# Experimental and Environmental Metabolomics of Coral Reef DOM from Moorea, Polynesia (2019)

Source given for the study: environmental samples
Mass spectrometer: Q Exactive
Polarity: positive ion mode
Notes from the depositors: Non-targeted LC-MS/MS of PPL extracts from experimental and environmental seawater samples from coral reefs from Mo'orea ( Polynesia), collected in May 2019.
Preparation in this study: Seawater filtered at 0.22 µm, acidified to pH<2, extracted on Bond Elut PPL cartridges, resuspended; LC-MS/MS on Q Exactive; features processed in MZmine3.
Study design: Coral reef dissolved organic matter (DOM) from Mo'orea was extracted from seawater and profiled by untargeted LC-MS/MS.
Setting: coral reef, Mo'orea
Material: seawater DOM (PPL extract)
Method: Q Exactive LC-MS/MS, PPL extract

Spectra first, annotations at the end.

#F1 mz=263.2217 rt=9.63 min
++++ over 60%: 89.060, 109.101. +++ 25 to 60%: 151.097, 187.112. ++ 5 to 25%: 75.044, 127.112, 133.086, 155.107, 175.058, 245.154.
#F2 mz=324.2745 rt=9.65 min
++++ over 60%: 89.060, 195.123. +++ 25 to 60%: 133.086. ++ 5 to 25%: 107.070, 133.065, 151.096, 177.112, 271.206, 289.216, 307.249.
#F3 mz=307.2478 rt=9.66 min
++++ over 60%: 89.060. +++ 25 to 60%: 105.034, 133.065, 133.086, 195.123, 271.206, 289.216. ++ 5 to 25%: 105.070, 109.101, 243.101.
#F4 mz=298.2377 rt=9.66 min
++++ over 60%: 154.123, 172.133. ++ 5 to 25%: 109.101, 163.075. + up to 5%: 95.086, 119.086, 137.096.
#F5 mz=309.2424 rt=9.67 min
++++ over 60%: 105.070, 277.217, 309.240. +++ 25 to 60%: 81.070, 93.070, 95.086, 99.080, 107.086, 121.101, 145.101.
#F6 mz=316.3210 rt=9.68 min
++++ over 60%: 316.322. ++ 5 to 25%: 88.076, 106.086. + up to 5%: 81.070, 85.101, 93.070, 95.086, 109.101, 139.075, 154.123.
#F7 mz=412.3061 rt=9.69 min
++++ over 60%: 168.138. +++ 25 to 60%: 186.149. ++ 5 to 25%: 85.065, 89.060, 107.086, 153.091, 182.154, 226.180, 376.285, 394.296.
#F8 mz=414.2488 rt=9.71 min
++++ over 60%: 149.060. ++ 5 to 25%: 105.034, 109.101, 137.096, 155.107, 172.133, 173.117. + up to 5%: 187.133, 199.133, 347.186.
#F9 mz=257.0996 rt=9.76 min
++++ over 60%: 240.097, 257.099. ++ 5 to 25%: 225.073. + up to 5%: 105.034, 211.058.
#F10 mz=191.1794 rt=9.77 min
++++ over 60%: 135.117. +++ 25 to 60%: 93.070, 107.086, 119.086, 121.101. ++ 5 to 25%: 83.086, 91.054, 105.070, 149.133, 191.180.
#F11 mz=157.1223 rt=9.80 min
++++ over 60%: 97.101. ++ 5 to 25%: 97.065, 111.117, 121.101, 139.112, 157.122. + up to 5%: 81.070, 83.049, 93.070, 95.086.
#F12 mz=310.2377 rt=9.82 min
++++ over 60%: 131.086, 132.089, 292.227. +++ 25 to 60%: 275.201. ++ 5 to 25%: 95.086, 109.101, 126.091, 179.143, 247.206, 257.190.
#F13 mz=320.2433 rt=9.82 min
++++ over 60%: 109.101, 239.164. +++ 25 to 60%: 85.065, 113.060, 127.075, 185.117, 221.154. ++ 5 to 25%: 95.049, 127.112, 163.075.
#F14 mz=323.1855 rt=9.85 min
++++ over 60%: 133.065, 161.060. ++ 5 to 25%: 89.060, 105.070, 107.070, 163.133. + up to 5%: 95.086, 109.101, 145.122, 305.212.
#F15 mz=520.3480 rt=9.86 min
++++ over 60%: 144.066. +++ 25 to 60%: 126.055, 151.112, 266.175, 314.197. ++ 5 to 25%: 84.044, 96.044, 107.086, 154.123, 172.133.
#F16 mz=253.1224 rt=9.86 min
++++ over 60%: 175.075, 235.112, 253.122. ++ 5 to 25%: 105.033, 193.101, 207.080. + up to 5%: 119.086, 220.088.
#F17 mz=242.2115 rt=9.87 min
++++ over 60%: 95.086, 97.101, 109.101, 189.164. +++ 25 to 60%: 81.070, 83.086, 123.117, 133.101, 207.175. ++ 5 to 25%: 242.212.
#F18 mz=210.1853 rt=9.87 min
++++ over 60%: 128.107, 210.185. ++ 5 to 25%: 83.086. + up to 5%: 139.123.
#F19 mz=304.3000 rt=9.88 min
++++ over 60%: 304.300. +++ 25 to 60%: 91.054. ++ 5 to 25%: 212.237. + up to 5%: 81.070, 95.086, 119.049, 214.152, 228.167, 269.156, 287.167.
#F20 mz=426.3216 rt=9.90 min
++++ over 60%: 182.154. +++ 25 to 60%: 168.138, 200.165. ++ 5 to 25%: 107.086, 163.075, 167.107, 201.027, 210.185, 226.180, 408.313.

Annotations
F1 (263.2217): Likely formula C14H30O4 ([M+H]+, ion C14H31O4+).
Annotated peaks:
- 75.044 C3H7O2+ loss of C11H24O2
- 109.101 C8H13+ loss of C6H18O4
- 127.112 C8H15O+ loss of C6H16O3
- 151.097 C6H15O4+ loss of C8H16
Candidates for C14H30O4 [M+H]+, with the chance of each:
- 2-[2-(2-octoxyethoxy)ethoxy]ethanol, CCCCCCCCOCCOCCOCCO (0.20)
- none of these (0.80)
F2 (324.2745): Likely formula C16H34O5 ([M+NH4]+, ion C16H38NO5+). Class: Organooxygen compounds.
Annotated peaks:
- 89.060 C4H9O2+
- 107.070 C4H11O3+
- 133.086 C6H13O3+ loss of C10H25NO2
- 151.096 C6H15O4+ loss of C10H23NO
- 177.112 C8H17O4+ loss of C8H21NO
- 195.123 C8H19O5+ loss of C8H19N
- 307.249 C16H35O5+ loss of NH3
Candidates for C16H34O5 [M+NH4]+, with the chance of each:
- CCCCCCCCOCCOCCOCCOCCO (0.18)
- none of these (0.82)
F3 (307.2478): Likely formula C16H34O5 ([M+H]+, ion C16H35O5+).
Annotated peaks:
- 89.060 C4H9O2+
- 105.070 C8H9+
- 109.101 C8H13+ loss of C8H22O5
- 133.086 C6H13O3+ loss of C10H22O2
- 195.123 C8H19O5+ loss of C8H16
Candidates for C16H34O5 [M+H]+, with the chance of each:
- CCCCCCCCOCCOCCOCCOCCO (0.28)
- none of these (0.72)
F4 (298.2377): Likely formula C17H31NO3 ([M+H]+, ion C17H32NO3+).
Annotated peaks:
- 109.101 C8H13+ loss of C9H19NO3
- 137.096 C9H13O+ loss of C8H19NO2
- 154.123 C9H16NO+ loss of C8H16O2
- 163.075 C10H11O2+ loss of C7H21NO
- 172.133 C9H18NO2+ loss of C8H14O
Candidates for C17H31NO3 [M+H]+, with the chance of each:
- 2-[1-[(octanoylamino)methyl]cyclohexyl]acetic acid, CCCCCCCC(=O)NCC1(CC(=O)O)CCCCC1 (0.18)
- none of these (0.82)
F5 (309.2424): No annotation.
F6 (316.3210): Ion formula C19H42NO2+; adduct and structure open.
Annotated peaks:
- 81.070 C6H9+
- 85.101 C6H13+
- 93.070 C7H9+
- 95.086 C7H11+
- 109.101 C8H13+
- 316.322 C19H42NO2+ (precursor)
F7 (412.3061): Likely formula C23H41NO5 ([M+H]+, ion C23H42NO5+).
Annotated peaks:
- 85.065 C5H9O+
- 107.086 C8H11+
- 153.091 C9H13O2+
- 168.138 C10H18NO+
- 182.154 C11H20NO+
- 186.149 C10H20NO2+
- 226.180 C13H24NO2+ loss of C10H18O3
- 376.285 C23H38NO3+ loss of 2 H2O
- 394.296 C23H40NO4+ loss of H2O
F8 (414.2488): Ion formula C21H36NO7+; adduct and structure open.
Annotated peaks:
- 105.034 C7H5O+
- 109.101 C8H13+
- 137.096 C9H13O+
- 149.060 C9H9O2+
- 155.107 C9H15O2+
- 172.133 C9H18NO2+
- 173.117 C9H17O3+
- 187.133 C10H19O3+
- 199.133 C11H19O3+
F9 (257.0996): Likely formula C16H16OS ([M+H]+, ion C16H17OS+).
Annotated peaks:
- 225.073 C15H13S+ loss of CH4O
- 240.097 C16H16S+•
- 257.099 C16H17OS+ (precursor)
Candidates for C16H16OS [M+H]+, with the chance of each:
- 3-ethyl-8-methyl-6H-benzo[c]thiochromene 5-oxide, CCc1ccc2c(c1)S(=O)Cc1cc(C)ccc1-2 (0.04)
- 2,9,9-trimethylthioxanthene 10-oxide, Cc1ccc2c(c1)C(C)(C)c1ccccc1S2=O (0.03)
- CCc1ccc2c(c1)S(=O)c1cc(CC)ccc1-2 (in silico) (0.03)
- none of these (0.90)
F10 (191.1794): Ion formula C14H23+; adduct and structure open.
Annotated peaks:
- 83.086 C6H11+ loss of C8H12
- 91.054 C7H7+ loss of C7H16
- 93.070 C7H9+ loss of C7H14
- 105.070 C8H9+ loss of C6H14
- 107.086 C8H11+ loss of C6H12
- 119.086 C9H11+ loss of C5H12
- 121.101 C9H13+ loss of C5H10
- 135.117 C10H15+ loss of C4H8
- 149.133 C11H17+ loss of C3H6
- 191.180 C14H23+ (precursor)
F11 (157.1223): Likely formula C9H16O2 ([M+H]+, ion C9H17O2+).
Annotated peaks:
- 83.049 C5H7O+ loss of C4H10O
- 93.070 C7H9+ loss of C2H8O2
- 95.086 C7H11+ loss of C2H6O2
- 97.065 C6H9O+ loss of C3H8O
- 97.101 C7H13+ loss of C2H4O2
- 111.117 C8H15+ loss of CH2O2
- 121.101 C9H13+ loss of 2 H2O
- 139.112 C9H15O+ loss of H2O
- 157.122 C9H17O2+ (precursor)
Candidates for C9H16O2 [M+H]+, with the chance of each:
- 3-Methyl-4-octanolide, CCCCC1OC(=O)CC1C (0.15)
- 4,4-dimethyl-5-propan-2-yloxolan-2-one, CC(C)C1OC(=O)CC1(C)C (0.06)
- 4-butyl-4-methyloxolan-2-one, CCCCC1(C)COC(=O)C1 (0.05)
- none of these (0.74)
F12 (310.2377): Ion formula C18H32NO3+; adduct and structure open.
Annotated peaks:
- 95.086 C7H11+
- 109.101 C8H13+
- 126.091 C7H12NO+ loss of C11H20O2
- 131.086 C10H11+ loss of C8H21NO3
- 179.143 C12H19O+ loss of C6H13NO2
- 247.206 C17H27O+ loss of CH5NO2
- 257.190 C18H25O+ loss of 2 H2O + NH3
- 275.201 C18H27O2+ loss of H2O + NH3
- 292.227 C18H30NO2+ loss of H2O
F13 (320.2433): Likely formula C16H30O5 ([M+NH4]+, ion C16H34NO5+).
Annotated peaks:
- 85.065 C5H9O+
- 95.049 C6H7O+
- 109.101 C8H13+
- 113.060 C6H9O2+
- 127.075 C7H11O2+ loss of C9H23NO3
- 127.112 C8H15O+ loss of C8H19NO4
- 163.075 C10H11O2+ loss of C6H23NO3
- 221.154 C14H21O2+ loss of C2H13NO3
- 239.164 C14H23O3+ loss of C2H11NO2
F14 (323.1855): Likely formula C18H26O5 ([M+H]+, ion C18H27O5+).
Annotated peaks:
- 105.070 C8H9+
- 107.070 C4H11O3+
- 133.065 C9H9O+ loss of C9H18O4
- 161.060 C10H9O2+ loss of C8H18O3
- 163.133 C8H19O3+ loss of C10H8O2
F15 (520.3480): Likely formula C26H49NO9 ([M+H]+, ion C26H50NO9+).
Annotated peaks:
- 84.044 C4H6NO+
- 96.044 C5H6NO+
- 107.086 C8H11+
- 126.055 C6H8NO2+
- 144.066 C6H10NO3+
- 151.112 C10H15O+
- 154.123 C9H16NO+
- 172.133 C9H18NO2+
- 266.175 C15H24NO3+
- 314.197 C16H28NO5+
F16 (253.1224): Likely formula C17H16O2 ([M+H]+, ion C17H17O2+).
Annotated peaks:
- 105.033 C7H5O+ loss of C10H12O
- 175.075 C11H11O2+ loss of C6H6
- 193.101 C15H13+ loss of C2H4O2
- 207.080 C15H11O+ loss of C2H6O
- 235.112 C17H15O+ loss of H2O
- 253.122 C17H17O2+ (precursor)
F17 (242.2115): Ion formula C14H28NO2+; adduct and structure open.
Annotated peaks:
- 81.070 C6H9+ loss of C8H19NO2
- 83.086 C6H11+ loss of C8H17NO2
- 95.086 C7H11+ loss of C7H17NO2
- 97.101 C7H13+ loss of C7H15NO2
- 109.101 C8H13+ loss of C6H15NO2
- 123.117 C9H15+ loss of C5H13NO2
- 133.101 C10H13+ loss of C4H15NO2
- 189.164 C14H21+ loss of 2 H2O + NH3
- 207.175 C14H23O+ loss of H2O + NH3
- 242.212 C14H28NO2+ (precursor)
F18 (210.1853): Likely formula C13H23NO ([M+H]+, ion C13H24NO+).
Annotated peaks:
- 83.086 C6H11+ loss of C7H13NO
- 128.107 C7H14NO+ loss of C6H10
- 210.185 C13H24NO+ (precursor)
F19 (304.3000): Benzododecinium, CCCCCCCCCCCC[N+](C)(C)Cc1ccccc1 or a close isomer (C21H38N, [M]+). Class: Benzene and substituted derivatives.
Annotated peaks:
- 81.070 C6H9+
- 91.054 C7H7+
- 95.086 C7H11+
- 212.237 C14H30N+ loss of C7H8
- 304.300 C21H38N+ (precursor)
Candidates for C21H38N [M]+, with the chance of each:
- Benzododecinium, CCCCCCCCCCCC[N+](C)(C)Cc1ccccc1 (0.93)
- none of these (0.07)
F20 (426.3216): Ion formula C24H44NO5+; adduct and structure open.
Annotated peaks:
- 107.086 C8H11+
- 163.075 C10H11O2+
- 167.107 C10H15O2+
- 168.138 C10H18NO+
- 182.154 C11H20NO+
- 200.165 C11H22NO2+
- 210.185 C13H24NO+
- 226.180 C13H24NO2+
